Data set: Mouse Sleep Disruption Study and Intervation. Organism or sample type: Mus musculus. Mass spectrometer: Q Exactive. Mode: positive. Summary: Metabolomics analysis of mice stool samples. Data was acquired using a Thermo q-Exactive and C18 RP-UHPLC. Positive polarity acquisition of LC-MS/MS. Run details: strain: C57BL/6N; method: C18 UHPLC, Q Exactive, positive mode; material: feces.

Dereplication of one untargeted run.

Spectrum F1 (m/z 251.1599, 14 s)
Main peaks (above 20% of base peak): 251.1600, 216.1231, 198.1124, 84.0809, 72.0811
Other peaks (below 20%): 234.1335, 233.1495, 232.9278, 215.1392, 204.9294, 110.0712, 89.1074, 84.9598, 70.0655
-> C10H23N2O5+; most likely C10H22N2O5 as [M+H]+. No structure assigned. Likely class: Organooxygen compounds. Estimated probability 0.99.
Possible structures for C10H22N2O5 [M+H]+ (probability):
- NCCCCNCC(=O)C(O)C(O)C(O)CO (in silico) 0.05
- NCCCCNCC1(O)OC(CO)C(O)C1O (in silico) 0.04
- NCCCCNCC1(O)OCC(O)C(O)C1O (in silico) 0.03
- other 0.88
Peak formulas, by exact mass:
- 251.1600 = precursor
- 234.1335 = C10H20NO5+ loss of NH3
- 233.1495 = C10H21N2O4+ loss of H2O
- 216.1231 = C10H18NO4+ loss of H2O + NH3
- 215.1392 = C10H19N2O3+ loss of 2 H2O
- 198.1124 = C10H16NO3+ loss of 2 H2O + NH3
- 89.1074 = C4H13N2+
- 84.0809 = C5H10N+
- 72.0811 = C4H10N+
- 70.0655 = C4H8N+

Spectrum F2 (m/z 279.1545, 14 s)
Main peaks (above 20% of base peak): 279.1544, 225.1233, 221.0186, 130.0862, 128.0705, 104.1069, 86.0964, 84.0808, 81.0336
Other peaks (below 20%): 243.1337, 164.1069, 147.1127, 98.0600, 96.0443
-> C11H23N2O6+; most likely C11H22N2O6 as [M+H]+. No structure assigned. Likely class: Carboxylic acids and derivatives. Estimated probability 0.98.
Possible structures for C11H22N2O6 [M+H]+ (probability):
- NC(CCCCNCC(=O)C(O)C(O)CO)C(=O)O 0.40
- NC(CCCCNCC1(O)OCC(O)C1O)C(=O)O 0.23
- other 0.37
Peak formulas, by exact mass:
- 279.1544 = precursor
- 243.1337 = C11H19N2O4+ loss of 2 H2O
- 225.1233 = C11H17N2O3+ loss of 3 H2O
- 164.1069 = C10H14NO+
- 147.1127 = C6H15N2O2+
- 130.0862 = C6H12NO2+
- 128.0705 = C6H10NO2+
- 104.1069 = C5H14NO+
- 98.0600 = C5H8NO+
- 96.0443 = C5H6NO+
- 86.0964 = C5H12N+
- 84.0808 = C5H10N+
- 81.0336 = C5H5O+

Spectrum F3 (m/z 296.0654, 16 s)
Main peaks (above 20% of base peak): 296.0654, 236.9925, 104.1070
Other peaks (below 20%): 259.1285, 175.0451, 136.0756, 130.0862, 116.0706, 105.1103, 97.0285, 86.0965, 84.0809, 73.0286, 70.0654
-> Glycero-3-phosphocholine, C[N+](C)(C)CCOP(=O)([O-])OCC(O)CO; C8H20NO6P, [M+K]+. No standard was run. Likely class: Glycerophospholipids. Estimated probability 0.90.
Possible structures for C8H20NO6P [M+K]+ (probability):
- Glycero-3-phosphocholine, C[N+](C)(C)CCOP(=O)([O-])OCC(O)CO 0.90
- other 0.10
Peak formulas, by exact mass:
- 296.0654 = precursor
- 236.9925 = C5H11KO6P+ loss of C3H9N
- 136.0756 = C8H10NO+
- 130.0862 = C6H12NO2+
- 116.0706 = C5H10NO2+
- 104.1070 = C5H14NO+ choline
- 97.0285 = C5H5O2+
- 86.0965 = C5H12N+
- 84.0809 = C5H10N+
- 73.0286 = C3H5O2+
- 70.0654 = C4H8N+

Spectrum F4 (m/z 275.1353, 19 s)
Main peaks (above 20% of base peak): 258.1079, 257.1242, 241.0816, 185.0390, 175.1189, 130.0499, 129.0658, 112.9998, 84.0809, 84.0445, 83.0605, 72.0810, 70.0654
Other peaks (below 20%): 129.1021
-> C10H19N4O5+; most likely C10H18N4O5 as [M+H]+. No structure assigned. Estimated probability 0.98.
Possible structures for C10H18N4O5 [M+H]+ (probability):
- H-Gln-Gln-OH, NC(=O)CCC(N)C(=O)NC(CCC(N)=O)C(=O)O 0.18
- other 0.82
Peak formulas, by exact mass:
- 258.1079 = C10H16N3O5+ loss of NH3
- 257.1242 = C10H17N4O4+ loss of H2O
- 175.1189 = C6H15N4O2+
- 130.0499 = C5H8NO3+
- 129.1021 = C6H13N2O+
- 129.0658 = C5H9N2O2+
- 84.0809 = C5H10N+
- 84.0445 = C4H6NO+
- 83.0605 = C4H7N2+
- 72.0810 = C4H10N+
- 70.0654 = C4H8N+

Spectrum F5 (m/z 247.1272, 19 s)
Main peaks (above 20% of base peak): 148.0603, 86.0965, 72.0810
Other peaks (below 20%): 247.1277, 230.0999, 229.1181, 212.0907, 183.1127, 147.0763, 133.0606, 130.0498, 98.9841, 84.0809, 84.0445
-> C10H19N2O5+; most likely C10H18N2O5 as [M+H]+. No structure assigned. Likely class: Carboxylic acids and derivatives. Estimated probability 0.94.
Possible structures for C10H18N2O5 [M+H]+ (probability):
- Val-Glu, CC(C)C(N)C(=O)NC(CCC(=O)O)C(=O)O 0.16
- other 0.84
Peak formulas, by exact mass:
- 247.1277 = precursor
- 229.1181 = C10H17N2O4+ loss of H2O
- 212.0907 = C10H14NO4+ loss of H2O + NH3
- 183.1127 = C9H15N2O2+ loss of CH2O2 + H2O
- 148.0603 = C5H10NO4+ loss of C5H9NO
- 147.0763 = C5H11N2O3+
- 133.0606 = C4H9N2O3+
- 130.0498 = C5H8NO3+
- 86.0965 = C5H12N+
- 84.0809 = C5H10N+
- 84.0445 = C4H6NO+
- 72.0810 = C4H10N+

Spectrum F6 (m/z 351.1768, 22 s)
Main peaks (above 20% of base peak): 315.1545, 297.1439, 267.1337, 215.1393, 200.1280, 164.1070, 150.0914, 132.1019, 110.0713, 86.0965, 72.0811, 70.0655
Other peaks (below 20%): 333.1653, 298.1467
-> C14H27N2O8+; most likely C14H26N2O8 as [M+H]+. No structure assigned. Estimated probability 0.91.
Peak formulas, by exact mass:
- 333.1653 = C14H25N2O7+ loss of H2O
- 315.1545 = C14H23N2O6+ loss of 2 H2O
- 297.1439 = C14H21N2O5+ loss of 3 H2O
- 267.1337 = C13H19N2O4+ loss of CH8O4
- 215.1393 = C10H19N2O3+
- 200.1280 = C10H18NO3+
- 164.1070 = C10H14NO+
- 150.0914 = C9H12NO+
- 132.1019 = C6H14NO2+
- 86.0965 = C5H12N+
- 72.0811 = C4H10N+
- 70.0655 = C4H8N+

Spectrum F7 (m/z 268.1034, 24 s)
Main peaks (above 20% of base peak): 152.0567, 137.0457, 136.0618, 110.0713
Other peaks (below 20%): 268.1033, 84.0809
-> C10H14N5O4+; most likely C10H13N5O4 as [M+H]+. No structure assigned. Likely class: Purine nucleosides. Estimated probability 0.99.
Possible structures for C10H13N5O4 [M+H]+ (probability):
- 2'-Deoxyguanosine, N=c1nc(O)c2ncn(C3CC(O)C(CO)O3)c2[nH]1 0.14
- other 0.86
Peak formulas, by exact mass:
- 268.1033 = precursor
- 152.0567 = C5H6N5O+
- 137.0457 = C5H5N4O+
- 136.0618 = C5H6N5+
- 110.0713 = C5H8N3+

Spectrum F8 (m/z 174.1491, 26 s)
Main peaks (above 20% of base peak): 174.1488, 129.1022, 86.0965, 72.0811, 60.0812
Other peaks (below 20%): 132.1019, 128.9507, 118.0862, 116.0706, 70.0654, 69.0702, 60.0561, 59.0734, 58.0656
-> Ion formula C9H20NO2+; adduct and structure open. Estimated probability 1.00.
Peak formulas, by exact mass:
- 174.1488 = precursor
- 132.1019 = C6H14NO2+ loss of C3H6
- 118.0862 = C5H12NO2+ loss of C4H8
- 116.0706 = C5H10NO2+ loss of C4H10
- 86.0965 = C5H12N+ loss of C4H8O2
- 72.0811 = C4H10N+
- 70.0654 = C4H8N+
- 69.0702 = C5H9+
- 60.0812 = C3H10N+
- 58.0656 = C3H8N+

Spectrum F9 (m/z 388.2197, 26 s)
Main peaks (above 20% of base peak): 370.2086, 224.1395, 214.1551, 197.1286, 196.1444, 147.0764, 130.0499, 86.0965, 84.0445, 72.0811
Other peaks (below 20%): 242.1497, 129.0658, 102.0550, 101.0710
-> C16H30N5O6+; most likely C16H29N5O6 as [M+H]+. No structure assigned. Estimated probability 0.98.
Possible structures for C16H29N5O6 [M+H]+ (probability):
- Gln-Leu-Gln, CC(C)CC(NC(=O)C(N)CCC(N)=O)C(=O)NC(CCC(N)=O)C(=O)O 0.43
- Gln-Ile-Gln, CCC(C)C(NC(=O)C(N)CCC(N)=O)C(=O)NC(CCC(N)=O)C(=O)O 0.06
- other 0.51
Peak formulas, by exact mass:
- 370.2086 = C16H28N5O5+ loss of H2O
- 242.1497 = C11H20N3O3+
- 224.1395 = C11H18N3O2+
- 214.1551 = C10H20N3O2+
- 197.1286 = C10H17N2O2+
- 196.1444 = C10H18N3O+
- 147.0764 = C5H11N2O3+
- 130.0499 = C5H8NO3+
- 129.0658 = C5H9N2O2+
- 102.0550 = C4H8NO2+
- 101.0710 = C4H9N2O+
- 86.0965 = C5H12N+
- 84.0445 = C4H6NO+
- 72.0811 = C4H10N+

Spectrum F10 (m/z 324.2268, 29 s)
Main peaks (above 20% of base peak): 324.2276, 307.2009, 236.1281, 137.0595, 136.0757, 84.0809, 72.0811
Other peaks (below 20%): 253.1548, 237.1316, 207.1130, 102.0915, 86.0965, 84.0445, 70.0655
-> C17H30N3O3+; most likely C17H29N3O3 as [M+H]+. No structure assigned. Estimated probability 0.95.
Possible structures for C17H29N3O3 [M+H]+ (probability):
- COc1cc(CCC(=O)NCCCCNCCCN)ccc1O (in silico) 0.08
- COc1cc(CCC(=O)NCCCNCCCCN)ccc1O (in silico) 0.06
- COc1ccc(CCC(=O)NCCCNCCCCN)cc1O (in silico) 0.03
- other 0.83
Peak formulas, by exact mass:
- 324.2276 = precursor
- 307.2009 = C17H27N2O3+ loss of NH3
- 253.1548 = C13H21N2O3+ loss of C4H9N
- 236.1281 = C13H18NO3+ loss of C4H12N2
- 207.1130 = C11H15N2O2+
- 137.0595 = C8H9O2+
- 136.0757 = C8H10NO+
- 102.0915 = C5H12NO+
- 86.0965 = C5H12N+
- 84.0809 = C5H10N+
- 84.0445 = C4H6NO+
- 72.0811 = C4H10N+
- 70.0655 = C4H8N+

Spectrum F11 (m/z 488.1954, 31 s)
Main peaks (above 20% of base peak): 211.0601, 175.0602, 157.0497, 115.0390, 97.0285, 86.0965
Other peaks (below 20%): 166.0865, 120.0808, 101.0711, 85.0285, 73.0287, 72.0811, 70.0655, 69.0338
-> Ion formula C18H34NO14+; adduct and structure open. Likely class: Organooxygen compounds. Estimated probability 1.00.
Peak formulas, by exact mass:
- 211.0601 = C10H11O5+
- 175.0602 = C7H11O5+
- 166.0865 = C9H12NO2+
- 157.0497 = C7H9O4+
- 115.0390 = C5H7O3+
- 97.0285 = C5H5O2+
- 85.0285 = C4H5O2+
- 73.0287 = C3H5O2+
- 69.0338 = C4H5O+

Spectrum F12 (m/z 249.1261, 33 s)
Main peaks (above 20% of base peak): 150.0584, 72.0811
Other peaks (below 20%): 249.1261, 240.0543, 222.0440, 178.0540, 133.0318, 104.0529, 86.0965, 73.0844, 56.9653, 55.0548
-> C10H20N2O3S, [M+H]+, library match (level 2). SMILES CSCCC(NC(=O)C(N)C(C)C)C(=O)O. Compound class: Organic acids and derivatives / Carboxylic acids and derivatives.
Peak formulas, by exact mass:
- 249.1261 = precursor
- 150.0584 = C5H12NO2S+ loss of C5H9NO
- 133.0318 = C5H9O2S+
- 104.0529 = C4H10NS+
- 86.0965 = C5H12N+
- 72.0811 = C4H10N+ valine immonium
- 55.0548 = C4H7+

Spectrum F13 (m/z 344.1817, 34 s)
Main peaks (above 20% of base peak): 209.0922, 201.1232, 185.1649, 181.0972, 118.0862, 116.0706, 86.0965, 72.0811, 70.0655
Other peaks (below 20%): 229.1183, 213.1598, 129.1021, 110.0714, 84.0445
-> C15H26N3O6+; most likely C15H25N3O6 as [M+H]+. No structure assigned. Likely class: Carboxylic acids and derivatives. Estimated probability 0.99.
Possible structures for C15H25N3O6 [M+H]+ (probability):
- Glu-Val-Pro, CC(C)C(NC(=O)C(N)CCC(=O)O)C(=O)N1CCCC1C(=O)O 0.30
- other 0.70
Peak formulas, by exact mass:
- 229.1183 = C10H17N2O4+
- 213.1598 = C11H21N2O2+
- 209.0922 = C10H13N2O3+
- 201.1232 = C9H17N2O3+
- 185.1649 = C10H21N2O+
- 181.0972 = C9H13N2O2+
- 129.1021 = C6H13N2O+
- 118.0862 = C5H12NO2+
- 116.0706 = C5H10NO2+
- 110.0714 = C5H8N3+
- 86.0965 = C5H12N+
- 84.0445 = C4H6NO+
- 72.0811 = C4H10N+
- 70.0655 = C4H8N+

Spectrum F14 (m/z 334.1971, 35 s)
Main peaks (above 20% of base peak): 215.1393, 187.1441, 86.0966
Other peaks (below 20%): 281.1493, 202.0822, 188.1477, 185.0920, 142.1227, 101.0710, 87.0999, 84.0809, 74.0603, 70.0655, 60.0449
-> C14H28N3O6+; most likely C14H27N3O6 as [M+H]+. No structure assigned. Likely class: Polypeptides. Estimated probability 0.95.
Possible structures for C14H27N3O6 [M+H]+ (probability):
- Thr-Leu-Thr, CC(C)CC(NC(=O)C(N)C(C)O)C(=O)NC(C(=O)O)C(C)O 0.19
- Thr-Ile-Thr, CCC(C)C(NC(=O)C(N)C(C)O)C(=O)NC(C(=O)O)C(C)O 0.11
- other 0.70
Peak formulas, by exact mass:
- 281.1493 = C14H21N2O4+ loss of 2 H2O + NH3
- 215.1393 = C10H19N2O3+
- 202.0822 = C7H12N3O4+
- 187.1441 = C9H19N2O2+
- 185.0920 = C8H13N2O3+
- 142.1227 = C8H16NO+
- 101.0710 = C4H9N2O+
- 86.0966 = C5H12N+
- 84.0809 = C5H10N+
- 74.0603 = C3H8NO+
- 70.0655 = C4H8N+
- 60.0449 = C2H6NO+

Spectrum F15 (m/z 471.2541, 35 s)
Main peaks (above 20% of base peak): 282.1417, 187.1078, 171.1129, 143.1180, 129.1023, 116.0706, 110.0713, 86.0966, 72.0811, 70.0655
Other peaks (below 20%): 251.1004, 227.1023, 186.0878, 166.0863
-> C20H35N6O7+; most likely C20H34N6O7 as [M+H]+. No structure assigned. Likely class: Polypeptides. Estimated probability 0.96.
Peak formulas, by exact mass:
- 282.1417 = C8H20N5O6+
- 187.1078 = C8H15N2O3+
- 186.0878 = C7H12N3O3+
- 171.1129 = C8H15N2O2+
- 166.0863 = C9H12NO2+
- 143.1180 = C7H15N2O+
- 129.1023 = C6H13N2O+
- 116.0706 = C5H10NO2+
- 110.0713 = C5H8N3+
- 86.0966 = C5H12N+
- 72.0811 = C4H10N+
- 70.0655 = C4H8N+

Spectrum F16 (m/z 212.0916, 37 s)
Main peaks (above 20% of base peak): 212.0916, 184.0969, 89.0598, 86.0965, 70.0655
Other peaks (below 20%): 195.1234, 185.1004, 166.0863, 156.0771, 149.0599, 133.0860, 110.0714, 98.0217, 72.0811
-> Ion formula C10H14NO4+; adduct and structure open. Estimated probability 0.99.
Peak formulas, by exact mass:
- 212.0916 = precursor
- 184.0969 = C9H14NO3+ loss of CO
- 166.0863 = C9H12NO2+ loss of CH2O2
- 149.0599 = C9H9O2+ loss of CH5NO2
- 89.0598 = C4H9O2+
- 72.0811 = C4H10N+
- 70.0655 = C4H8N+

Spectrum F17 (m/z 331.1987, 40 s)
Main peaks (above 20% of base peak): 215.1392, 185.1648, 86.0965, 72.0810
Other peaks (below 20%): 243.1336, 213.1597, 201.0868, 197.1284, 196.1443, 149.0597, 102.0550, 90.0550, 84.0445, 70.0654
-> C14H27N4O5+; most likely C14H26N4O5 as [M+H]+. No structure assigned. Estimated probability 0.98.
Peak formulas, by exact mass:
- 243.1336 = C11H19N2O4+ loss of C3H8N2O
- 215.1392 = C10H19N2O3+
- 213.1597 = C11H21N2O2+
- 201.0868 = C8H13N2O4+
- 197.1284 = C10H17N2O2+
- 196.1443 = C10H18N3O+
- 185.1648 = C10H21N2O+
- 149.0597 = C9H9O2+
- 102.0550 = C4H8NO2+
- 90.0550 = C3H8NO2+
- 86.0965 = C5H12N+
- 84.0445 = C4H6NO+
- 72.0810 = C4H10N+
- 70.0654 = C4H8N+

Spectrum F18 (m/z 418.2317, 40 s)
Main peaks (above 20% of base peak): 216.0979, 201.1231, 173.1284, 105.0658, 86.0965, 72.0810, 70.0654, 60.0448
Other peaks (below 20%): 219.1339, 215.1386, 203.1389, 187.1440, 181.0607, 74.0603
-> C17H32N5O7+; most likely C17H31N5O7 as [M+H]+. No structure assigned. Estimated probability 0.93.
Peak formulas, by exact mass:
- 219.1339 = C9H19N2O4+
- 216.0979 = C8H14N3O4+
- 215.1386 = C10H19N2O3+
- 203.1389 = C9H19N2O3+
- 201.1231 = C9H17N2O3+
- 187.1440 = C9H19N2O2+
- 181.0607 = C8H9N2O3+
- 173.1284 = C8H17N2O2+
- 105.0658 = C3H9N2O2+
- 86.0965 = C5H12N+
- 74.0603 = C3H8NO+
- 72.0810 = C4H10N+
- 70.0654 = C4H8N+
- 60.0448 = C2H6NO+

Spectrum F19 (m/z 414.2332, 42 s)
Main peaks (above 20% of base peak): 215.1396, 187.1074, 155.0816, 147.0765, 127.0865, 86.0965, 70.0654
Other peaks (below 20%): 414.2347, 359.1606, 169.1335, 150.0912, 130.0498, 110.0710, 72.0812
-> C18H32N5O6+; most likely C18H31N5O6 as [M+H]+. No structure assigned. Estimated probability 0.91.
Possible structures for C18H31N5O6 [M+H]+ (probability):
- CCC(C)C(NC(=O)C(CCC(N)=O)NC(=O)CNC(=O)C1CCCN1)C(=O)O (in silico) 0.07
- CC(C)CC(NC(=O)C(CCC(N)=O)NC(=O)CNC(=O)C1CCCN1)C(=O)O (in silico) 0.03
- other 0.90
Peak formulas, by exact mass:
- 414.2347 = precursor
- 215.1396 = C10H19N2O3+
- 187.1074 = C8H15N2O3+
- 169.1335 = C9H17N2O+
- 155.0816 = C7H11N2O2+
- 150.0912 = C9H12NO+
- 147.0765 = C5H11N2O3+
- 130.0498 = C5H8NO3+
- 127.0865 = C6H11N2O+
- 110.0710 = C5H8N3+
- 86.0965 = C5H12N+
- 72.0812 = C4H10N+
- 70.0654 = C4H8N+

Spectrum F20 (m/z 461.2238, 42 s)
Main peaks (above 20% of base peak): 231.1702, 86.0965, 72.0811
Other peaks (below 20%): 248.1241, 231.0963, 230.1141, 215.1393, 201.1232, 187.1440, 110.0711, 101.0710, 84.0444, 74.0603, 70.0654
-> Ion formula C19H33N4O9+; adduct and structure open. Estimated probability 0.92.
Peak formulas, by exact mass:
- 248.1241 = C9H18N3O5+
- 231.1702 = C11H23N2O3+
- 231.0963 = C9H15N2O5+
- 230.1141 = C9H16N3O4+
- 215.1393 = C10H19N2O3+
- 201.1232 = C9H17N2O3+
- 187.1440 = C9H19N2O2+
- 110.0711 = C5H8N3+
- 101.0710 = C4H9N2O+
- 86.0965 = C5H12N+
- 84.0444 = C4H6NO+
- 74.0603 = C3H8NO+
- 72.0811 = C4H10N+
- 70.0654 = C4H8N+
